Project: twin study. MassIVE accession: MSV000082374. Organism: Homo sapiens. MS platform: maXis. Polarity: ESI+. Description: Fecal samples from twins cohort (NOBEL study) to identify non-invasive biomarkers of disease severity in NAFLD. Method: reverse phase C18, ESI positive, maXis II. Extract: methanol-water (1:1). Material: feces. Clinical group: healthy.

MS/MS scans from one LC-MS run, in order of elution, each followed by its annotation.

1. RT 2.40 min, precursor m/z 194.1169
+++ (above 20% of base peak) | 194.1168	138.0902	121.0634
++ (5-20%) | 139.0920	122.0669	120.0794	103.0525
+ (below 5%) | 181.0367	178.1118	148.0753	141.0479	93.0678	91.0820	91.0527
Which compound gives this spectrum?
C11H16NO2+; most likely C11H15NO2 as [M+H]+. No structure assigned. Likely class: Phenols. (p = 0.95).
Peak assignments: 120.0794: C8H10N+ loss of C3H6O2 | 121.0634: C8H9O+ loss of C3H7NO | 138.0902: C8H12NO+ loss of C3H4O | 148.0753: C9H10NO+ loss of C2H6O | 194.1168: precursor
Ranked candidates for C11H15NO2 [M+H]+: N-[2-(4-hydroxyphenyl)ethyl]propanamide, CCC(=O)NCCc1ccc(O)cc1 (47%) | not listed (53%)

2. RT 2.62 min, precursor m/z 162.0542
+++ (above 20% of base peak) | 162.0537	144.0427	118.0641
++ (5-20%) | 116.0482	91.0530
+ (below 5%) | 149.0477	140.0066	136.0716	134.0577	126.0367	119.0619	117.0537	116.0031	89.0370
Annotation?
Neutral formula C9H7NO2 ([M+H]+); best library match Indole-3-carboxylic acid, SMILES O=C(O)c1c[nH]c2ccccc12. Compound class: Indoles and derivatives.
Peak assignments: 89.0370: C7H5+ loss of C2H3NO2 | 91.0530: C7H7+ loss of C2HNO2 | 116.0482: C8H6N+ loss of CH2O2 | 118.0641: C8H8N+ loss of CO2 | 144.0427: C9H6NO+ loss of H2O | 162.0537: precursor

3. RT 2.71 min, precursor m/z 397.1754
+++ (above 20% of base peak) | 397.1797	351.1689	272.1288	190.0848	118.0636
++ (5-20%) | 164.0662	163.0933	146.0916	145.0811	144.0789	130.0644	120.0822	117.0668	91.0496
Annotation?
Level 3: C22H24N2O5 | [M+H]+ | Benazeprilat or isomer | O=C(O)CN1C(=O)C(NC(CCc2ccccc2)C(=O)O)CCc2ccccc21. Class: Organic acids and derivatives / Carboxylic acids and derivatives.
Peak assignments: 91.0496: C2H7N2O2+ | 118.0636: C8H8N+ | 130.0644: C9H8N+ | 144.0789: C10H10N+ | 190.0848: C11H12NO2+ | 351.1689: C21H23N2O3+ loss of CH2O2

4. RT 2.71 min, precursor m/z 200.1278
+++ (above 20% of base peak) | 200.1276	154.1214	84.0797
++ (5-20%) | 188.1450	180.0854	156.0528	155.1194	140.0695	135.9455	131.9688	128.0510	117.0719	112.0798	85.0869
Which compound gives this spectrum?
The ion is C10H18NO3+. (p = 0.99).
Peak assignments: 84.0797: C5H10N+ | 140.0695: C7H10NO2+ loss of C3H8O | 154.1214: C9H16NO+ loss of CH2O2 | 200.1276: precursor

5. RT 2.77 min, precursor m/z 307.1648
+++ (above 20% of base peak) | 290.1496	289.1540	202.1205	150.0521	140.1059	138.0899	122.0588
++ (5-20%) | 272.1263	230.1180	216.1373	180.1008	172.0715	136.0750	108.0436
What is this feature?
The ion is C16H23N2O4+. (p = 0.94).
Peak assignments: 108.0436: C6H6NO+ | 122.0588: C7H8NO+ | 136.0750: C8H10NO+ | 138.0899: C8H12NO+ | 140.1059: C8H14NO+ | 180.1008: C10H14NO2+ | 202.1205: C13H16NO+ | 216.1373: C14H18NO+ loss of C2H5NO3 | 272.1263: C16H18NO3+ loss of H2O + NH3 | 289.1540: C16H21N2O3+ loss of H2O

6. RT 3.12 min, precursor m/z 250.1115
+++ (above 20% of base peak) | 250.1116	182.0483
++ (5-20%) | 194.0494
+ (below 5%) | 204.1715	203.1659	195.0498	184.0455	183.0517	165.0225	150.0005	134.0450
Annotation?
C11H16N5S+; most likely C11H15N5S as [M+H]+. No structure assigned. Likely class: Imidazopyrimidines. (p = 0.97).
Peak assignments: 134.0450: C5H4N5+ | 165.0225: C6H5N4S+ loss of C5H11N | 182.0483: C6H8N5S+ loss of C5H8 | 194.0494: C7H8N5S+ loss of C4H8 | 250.1116: precursor
Ranked candidates for C11H15N5S [M+H]+: N-(3-methylbut-2-enyl)-2-methylsulfanyl-7H-purin-6-amine, CSc1nc(NCC=C(C)C)c2[nH]cnc2n1 (34%) | not listed (66%)

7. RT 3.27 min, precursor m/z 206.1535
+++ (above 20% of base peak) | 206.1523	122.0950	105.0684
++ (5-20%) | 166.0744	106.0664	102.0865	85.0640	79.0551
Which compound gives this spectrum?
C13H20NO+; most likely C13H19NO as [M+H]+. No structure assigned. Likely class: Fatty Acyls. (p = 0.98).
Peak assignments: 85.0640: C5H9O+ | 105.0684: C8H9+ | 122.0950: C8H12N+ loss of C5H8O | 206.1523: precursor
Ranked candidates for C13H19NO [M+H]+: N-(2-phenylethyl)pentanamide, CCCCC(=O)NCCc1ccccc1 (19%) | 3-methyl-n-(2-phenylethyl)butanamide, CC(C)CC(=O)NCCc1ccccc1 (19%) | 2-Methylbutyric acid 2-phenylethylamide, CCC(C)C(=O)NCCc1ccccc1 (3%) | not listed (59%)

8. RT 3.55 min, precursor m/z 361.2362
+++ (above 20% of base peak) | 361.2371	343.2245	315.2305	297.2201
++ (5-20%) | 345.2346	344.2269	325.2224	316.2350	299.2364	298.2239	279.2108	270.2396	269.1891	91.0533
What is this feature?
C22H33O4+; most likely C22H32O4 as [M+H]+. No structure assigned. (p = 0.95).
Peak assignments: 91.0533: C7H7+ | 269.1891: C19H25O+ loss of C3H8O3 | 297.2201: C21H29O+ loss of CH2O2 + H2O | 299.2364: C21H31O+ loss of CH2O3 | 315.2305: C21H31O2+ loss of CH2O2 | 343.2245: C22H31O3+ loss of H2O | 361.2371: precursor
Ranked candidates for C22H32O4 [M+H]+: CC(C(=O)O)C1CCC2C3CCC4CC5CCC4(C)C3(O5)C(=O)CC12C (10%) | CC(=O)C1(O)CCC2C3CC=C4CC(OC=O)CCC4(C)C3CCC21C (3%) | CC(=O)C1(C(=O)O)CCC2C3CC=C4CC(O)CCC4(C)C3CCC21C (3%) | not listed (84%)

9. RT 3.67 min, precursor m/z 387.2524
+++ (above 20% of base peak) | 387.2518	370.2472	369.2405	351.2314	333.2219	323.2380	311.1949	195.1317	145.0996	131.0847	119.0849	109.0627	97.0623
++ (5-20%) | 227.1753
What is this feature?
The ion is C24H35O4+. (p = 0.98).
Peak assignments: 119.0849: C9H11+ | 131.0847: C10H11+ | 145.0996: C11H13+ | 351.2314: C24H31O2+ loss of 2 H2O | 369.2405: C24H33O3+ loss of H2O | 370.2472: C24H34O3+• | 387.2518: precursor
Ranked candidates for C24H34O4 [M+H]+: 3,12-Dioxo-5beta-chol-14-en-24-oic Acid, CC(CCC(=O)O)C1CC=C2C3CCC4CC(=O)CCC4(C)C3CC(=O)C21C (14%) | 3,12-Dioxochol-4-en-24-oic Acid, CC(CCC(=O)O)C1CCC2C3CCC4=CC(=O)CCC4(C)C3CC(=O)C12C (13%) | 7,12-Dioxochol-5-en-24-oic Acid, CC(CCC(=O)O)C1CCC2C3C(=O)C=C4CCCCC4(C)C3CC(=O)C12C (9%) | not listed (64%)

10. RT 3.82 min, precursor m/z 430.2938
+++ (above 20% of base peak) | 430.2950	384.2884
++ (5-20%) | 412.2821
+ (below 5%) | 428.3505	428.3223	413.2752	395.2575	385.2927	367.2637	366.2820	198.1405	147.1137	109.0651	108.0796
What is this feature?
The ion is C26H40NO4+. (p = 0.95).
Peak assignments: 108.0796: C7H10N+ | 109.0651: C7H9O+ | 384.2884: C25H38NO2+ loss of CH2O2 | 395.2575: C26H35O3+ loss of H2O + NH3 | 412.2821: C26H38NO3+ loss of H2O | 430.2950: precursor

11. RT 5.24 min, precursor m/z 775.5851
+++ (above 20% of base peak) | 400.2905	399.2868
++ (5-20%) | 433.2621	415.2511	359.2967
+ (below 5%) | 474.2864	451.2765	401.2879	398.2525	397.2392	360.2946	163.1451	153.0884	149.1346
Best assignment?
The ion is C48H80NaO6+. Likely class: Steroids and steroid derivatives. (p = 1.00).
Peak assignments: 401.2879: C22H41O6+

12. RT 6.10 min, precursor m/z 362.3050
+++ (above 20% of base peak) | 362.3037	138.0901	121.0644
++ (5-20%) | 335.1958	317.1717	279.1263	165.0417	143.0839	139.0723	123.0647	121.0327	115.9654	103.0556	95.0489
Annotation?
The ion is C23H40NO2+. (p = 0.99).
Peak assignments: 95.0489: C6H7O+ | 121.0644: C8H9O+ | 138.0901: C8H12NO+ | 143.0839: C11H11+ | 362.3037: precursor

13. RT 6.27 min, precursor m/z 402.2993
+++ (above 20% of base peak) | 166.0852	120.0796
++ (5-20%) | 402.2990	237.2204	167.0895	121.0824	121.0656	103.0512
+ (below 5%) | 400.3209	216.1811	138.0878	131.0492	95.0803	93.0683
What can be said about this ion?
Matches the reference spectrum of FA 16:1 amide of phenylalanine: C25H39NO3, ion [M+H]+. The chain is known only by its carbons and double bonds. Belongs to N-acyl amide.
Peak assignments: 93.0683: C7H9+ | 120.0796: C8H10N+ | 131.0492: C9H7O+ | 166.0852: C9H12NO2+ | 237.2204: C16H29O+ | 402.2990: precursor

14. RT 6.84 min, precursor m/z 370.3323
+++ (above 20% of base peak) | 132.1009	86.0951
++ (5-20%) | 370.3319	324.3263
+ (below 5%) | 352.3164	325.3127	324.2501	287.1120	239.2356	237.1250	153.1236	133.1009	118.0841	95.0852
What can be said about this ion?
C22H44NO3+; most likely C22H43NO3 as [M+H]+. No structure assigned. Likely class: Carboxylic acids and derivatives. (p = 0.97).
Peak assignments: 86.0951: C5H12N+ | 95.0852: C7H11+ | 132.1009: C6H14NO2+ | 133.1009: C10H13+ | 370.3319: precursor
Ranked candidates for C22H43NO3 [M+H]+: Leu-C16:0, CCCCCCCCCCCCCCCC(=O)NC(CC(C)C)C(=O)O (30%) | N-Palmitoyl isoleucine, CCCCCCCCCCCCCCCC(=O)NC(C(=O)O)C(C)CC (9%) | not listed (61%)

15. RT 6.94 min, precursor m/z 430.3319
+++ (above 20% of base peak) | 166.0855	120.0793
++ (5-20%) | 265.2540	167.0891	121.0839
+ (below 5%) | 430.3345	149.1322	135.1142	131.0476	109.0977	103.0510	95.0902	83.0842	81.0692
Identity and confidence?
C27H44NO3+; most likely C27H43NO3 as [M+H]+. No structure assigned. Likely class: Carboxylic acids and derivatives. (p = 0.98).
Peak assignments: 120.0793: C8H10N+ | 166.0855: C9H12NO2+
